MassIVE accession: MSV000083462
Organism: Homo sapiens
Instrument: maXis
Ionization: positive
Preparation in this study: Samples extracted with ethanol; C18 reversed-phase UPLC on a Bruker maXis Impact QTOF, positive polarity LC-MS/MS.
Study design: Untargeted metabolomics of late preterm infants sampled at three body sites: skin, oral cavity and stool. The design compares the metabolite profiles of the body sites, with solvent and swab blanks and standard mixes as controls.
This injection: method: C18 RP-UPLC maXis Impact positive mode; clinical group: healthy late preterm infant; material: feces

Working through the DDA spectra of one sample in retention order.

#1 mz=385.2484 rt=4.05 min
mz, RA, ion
70.0660, 12, C4H8N+
105.0706, 2, 
109.0656, 2, 
112.0871, 19, C5H10N3+
113.0709, 3, 
114.1023, 5, C5H12N3+
115.0873, 7, C5H11N2O+
116.0714, 43, C5H10NO2+
130.0982, 13, C5H12N3O+
133.1012, 5, C10H13+
137.0613, 4, 
140.0822, 3, 
147.1183, 13, C11H15+
158.0940, 40, 
159.0959, 4, 
165.1288, 4, C11H17O+
175.1203, 100, 
176.1229, 6, 
193.1231, 8, C12H17O2+
210.1503, 4, C12H20NO2+
262.1826, 5, C16H24NO2+
307.2048, 6, C17H27N2O3+ loss of CH6N2O2
308.1891, 10, C17H26NO4+ loss of CH7N3O
326.1992, 8, C17H28NO5+ loss of CH5N3
350.2126, 6, 
367.2369, 5, C18H31N4O4+ loss of H2O
383.2627, 3, 
385.2484, 84, C18H33N4O5+ (precursor)
Ion C18H33N4O5+, likely [M+H]+ of C18H32N4O5; structure open. (p = 0.98)

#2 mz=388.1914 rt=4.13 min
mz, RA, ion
130.0667, 24, C9H8N+
131.0696, 3, 
146.0621, 7, C9H8NO+
156.0823, 12, C11H10N+
158.0966, 2, 
159.0943, 4, 
168.0826, 3, 
175.1209, 5, 
183.0935, 27, C12H11N2+
184.0776, 100, C12H10NO+
185.0820, 13, 
188.0720, 9, C11H10NO2+
194.0624, 4, 
196.0784, 2, 
211.0889, 4, 
212.0756, 2, 
229.1002, 48, C18H13+
230.1029, 6, 
240.0692, 3, 
386.2533, 3, 
Ion C20H26N3O5+, likely [M+H]+ of C20H25N3O5; structure open. (p = 0.96).
Structure candidates for C20H25N3O5 [M+H]+, most likely first: 8% CC(C)CC(NC(=O)C1(C)NC(C(=O)O)Cc2c1[nH]c1ccccc21)C(=O)O (in silico); 3% CCC(C)C(NC(=O)C1(C)NC(C(=O)O)Cc2c1[nH]c1ccccc21)C(=O)O (in silico); 89% other

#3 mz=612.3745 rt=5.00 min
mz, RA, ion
84.0436, 3, 
126.0544, 54, C6H8NO2+
127.0578, 3, 
133.0986, 2, 
138.0545, 43, C7H8NO2+
139.0601, 4, 
144.0650, 8, C6H10NO3+
149.0589, 2, 
168.0659, 22, C8H10NO3+
169.0661, 3, 
186.0759, 20, C8H12NO4+
187.0771, 2, 
187.1451, 2, 
204.0868, 100, C8H14NO5+
205.0868, 9, C12H13O3+
261.1071, 3, 
295.1526, 5, C16H23O5+
299.1371, 4, 
337.1035, 4, 
351.2154, 2, 
352.2179, 2, 
373.2006, 2, 
377.2393, 2, 
387.2007, 2, 
399.3245, 3, 
407.2021, 3, 
609.3228, 6, 
610.3176, 4, 
Ion C32H54NO10+, likely [M+H]+ of C32H53NO10; structure open. (p = 0.96).
Structure candidates for C32H53NO10 [M+H]+, most likely first: 16% CC(=O)NC1C(OC2CCC3(C)C(C2)C(O)C(O)C2C4CCC(C(C)CCC(=O)O)C4(C)CCC23)OC(CO)C(O)C1O; 11% CC(=O)NC1C(OC2CCC3(C)C(C2)CC(O)C2C3CC(O)C3(C)C(C(C)CCC(=O)O)CCC23)OC(CO)C(O)C1O; 6% CC(=O)NC1C(OC2C(O)C3C4CCC(C(C)CCC(=O)O)C4(C)CCC3C3(C)CCC(O)CC23)OC(CO)C(O)C1O (in silico); 67% other

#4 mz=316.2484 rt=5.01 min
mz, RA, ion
85.0283, 100, C4H5O2+
86.0321, 5, 
95.0855, 4, 
105.0334, 27, C7H5O+
106.0359, 2, 
144.1017, 11, C7H14NO2+
145.1010, 3, 
147.1147, 4, 
149.0597, 63, C9H9O2+
150.0639, 6, 
155.1429, 6, C10H19O+
159.1171, 3, 
163.0742, 3, 
257.1759, 10, C14H25O4+ loss of C3H9N
258.1777, 2, 
316.2481, 28, C17H34NO4+ (precursor)
Ion formula C17H34NO4+; adduct and structure open. (p = 1.00)

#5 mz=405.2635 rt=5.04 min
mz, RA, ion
93.0699, 16, C7H9+
109.0641, 17, C7H9O+
119.0844, 29, C9H11+
121.0640, 100, C8H9O+
133.1010, 26, C10H13+
135.0814, 29, C9H11O+
143.0844, 16, C11H11+
145.1002, 18, C11H13+
147.0804, 42, C10H11O+
147.1164, 25, C11H15+
157.0998, 21, C12H13+
159.1162, 20, C12H15+
161.0952, 19, C11H13O+
173.0953, 26, C12H13O+
175.1108, 19, C12H15O+
183.1161, 15, C14H15+
185.1320, 19, C14H17+
199.1489, 16, C15H19+
209.1325, 48, C16H17+
211.1472, 22, C16H19+
227.1432, 46, C16H19O+
229.1595, 15, C16H21O+
235.1679, 25, C15H23O2+
247.1698, 22, C16H23O2+
299.2003, 18, C20H27O2+
333.2221, 35, C24H29O+ loss of H8O4
351.2328, 36, C24H31O2+ loss of 3 H2O
369.2426, 48, C24H33O3+ loss of 2 H2O
Ion C24H37O5+, likely [M+H]+ of C24H36O5; structure open. (p = 0.99).
Structure candidates for C24H36O5 [M+H]+, most likely first: 22% CC(CCC(=O)O)C1CCC2C3CCC4=CC(=O)CC(O)C4(C)C3CC(O)C12C; 12% 7alpha,12alpha-dihydroxy-3-oxochol-4-en-24-oate, CC(CCC(=O)O)C1CCC2C3C(O)CC4=CC(=O)CCC4(C)C3CC(O)C12C; 7% 6beta,12alpha-Dihydroxy-3-oxochol-4-en-24-oic Acid, CC(CCC(=O)O)C1CCC2C3CC(O)C4=CC(=O)CCC4(C)C3CC(O)C12C; 59% other

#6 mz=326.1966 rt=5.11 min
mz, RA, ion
70.0652, 23, C4H8N+
79.0528, 6, C6H7+
81.0700, 16, C6H9+
91.0539, 7, C7H7+
95.0490, 6, C6H7O+
95.0844, 9, C7H11+
105.0329, 8, C7H5O+
105.0695, 16, C8H9+
107.0856, 9, C8H11+
109.0651, 9, C7H9O+
114.0545, 29, C5H8NO2+
116.0702, 100, C5H10NO2+
119.0845, 12, C9H11+
121.0994, 8, C9H13+
123.0803, 6, C8H11O+
133.0998, 31, C10H13+
137.0604, 6, C8H9O2+
147.1167, 42, C11H15+
149.0951, 6, C10H13O+
151.1098, 6, 
165.1272, 25, C11H17O+
175.1116, 10, C12H15O+
193.1223, 44, C12H17O2+
194.1257, 6, 
198.0751, 7, C9H12NO4+
280.1918, 9, C16H26NO3+ loss of CH2O2
308.1851, 53, C17H26NO4+ loss of H2O
309.1876, 7, 
Ion C17H28NO5+, likely [M+H]+ of C17H27NO5; structure open. (p = 0.93)

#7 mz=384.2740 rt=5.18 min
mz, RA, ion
79.0513, 7, 
81.0694, 12, C6H9+
83.0847, 5, C6H11+
85.0282, 38, C4H5O2+
91.0546, 4, C7H7+
93.0691, 19, C7H9+
95.0844, 25, C7H11+
97.0637, 6, C6H9O+
97.1008, 7, C7H13+
99.0796, 6, C6H11O+
107.0852, 18, C8H11+
109.1020, 6, C8H13+
111.0801, 4, C7H11O+
121.0651, 4, C8H9O+
121.1008, 37, C9H13+
122.1043, 4, 
132.0105, 6, 
135.1170, 7, C10H15+
144.1016, 23, C7H14NO2+
145.0481, 6, C6H9O4+
145.1039, 5, 
163.1475, 48, C12H19+
164.1523, 7, 
181.1600, 12, C12H21O+
213.0741, 4, C10H13O5+
223.1686, 6, C14H23O2+
325.1981, 4, C18H29O5+ loss of C3H9N
384.2749, 100, C21H38NO5+ (precursor)
Ion formula C21H38NO5+; adduct and structure open. (p = 0.97).
Structure candidates for C21H37NO5 [M+H]+, most likely first: 14% CCCCCC=CCC=CCC(O)CC(=O)OC(CCC(=O)[O-])[N+](C)(C)C (in silico); 86% other

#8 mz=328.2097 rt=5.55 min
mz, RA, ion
72.0808, 30, C4H10N+
79.0548, 11, C6H7+
81.0698, 26, C6H9+
84.0440, 21, C4H6NO+
93.0681, 18, C7H9+
95.0496, 12, C6H7O+
95.0847, 24, C7H11+
105.0337, 11, C7H5O+
105.0684, 18, C8H9+
107.0846, 22, C8H11+
109.0987, 18, 
118.0845, 19, C5H12NO2+
119.0846, 15, C9H11+
123.1158, 13, C9H15+
129.0645, 14, 
130.0484, 100, C5H8NO3+
133.0981, 30, 
137.0939, 10, 
147.0755, 13, 
147.1156, 32, C11H15+
149.0583, 31, C9H9O2+
151.1097, 11, 
165.1273, 11, C11H17O+
175.1091, 11, 
193.1212, 21, C12H17O2+
219.1730, 10, C15H23O+
264.1944, 13, C16H26NO2+ loss of CH2O2 + H2O
265.2138, 17, 
Ion formula C17H30NO5+; adduct and structure open. (p = 0.95)

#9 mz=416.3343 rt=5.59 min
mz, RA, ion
83.0845, 1, 
85.0275, 57, C4H5O2+
86.0310, 2, 
95.0847, 1, 
97.1004, 1, 
107.0835, 1, 
121.0997, 2, 
135.1153, 3, C10H15+
139.1103, 1, 
144.1009, 11, C7H14NO2+
145.1037, 1, 
149.1311, 3, C11H17+
157.0480, 1, 
163.1462, 1, 
219.2087, 4, C16H27+
227.1265, 1, 
237.2204, 6, C16H29O+
241.1434, 2, 
255.1575, 2, 
269.1733, 2, 
283.1897, 2, 
297.2036, 1, 
339.2504, 22, C20H35O4+ loss of C3H11NO
340.2538, 5, 
416.3345, 100, C23H46NO5+ (precursor)
Lipid CAR 16:0;O (C23H45NO5, [M+H]+); chains and positions are not fixed. (p = 0.92)

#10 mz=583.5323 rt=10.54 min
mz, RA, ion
83.0853, 10, C6H11+
85.1014, 7, C6H13+
95.0854, 9, C7H11+
97.1012, 9, C7H13+
109.1010, 10, C8H13+
111.1163, 9, C8H15+
121.1011, 14, C9H13+
123.1164, 8, C9H15+
125.0961, 9, C8H13O+
135.1171, 22, C10H15+
139.1125, 14, C9H15O+
149.1327, 20, C11H17+
153.1291, 16, C10H17O+
163.1486, 15, C12H19+
167.1429, 15, C11H19O+
171.1377, 7, C10H19O2+
177.1646, 11, C13H21+
181.1590, 11, C12H21O+
191.1800, 12, C14H23+
195.1746, 8, C13H23O+
209.1922, 9, C14H25O+
247.2442, 58, C18H31+
248.2467, 11, 
265.2541, 100, C18H33O+
266.2580, 20, 
283.2648, 40, C18H35O2+
284.2676, 9, 
529.4993, 9, C36H65O2+ loss of 3 H2O
Ion C36H71O5+, likely [M+H]+ of C36H70O5; structure open. (p = 0.93).
Structure candidates for C36H70O5 [M+H]+, most likely first: 15% 12-(12-hydroxyoctadecanoyloxy)octadecanoic acid, CCCCCCC(O)CCCCCCCCCCC(=O)OC(CCCCCC)CCCCCCCCCCC(=O)O; 8% 12-(7-hydroxyoctadecanoyloxy)octadecanoic acid, CCCCCCCCCCCC(O)CCCCCC(=O)OC(CCCCCC)CCCCCCCCCCC(=O)O; 5% 8-hydroxyoctadecanoyl 8-hydroxyoctadecanoate, CCCCCCCCCCC(O)CCCCCCC(=O)OC(=O)CCCCCCC(O)CCCCCCCCCC; 72% other
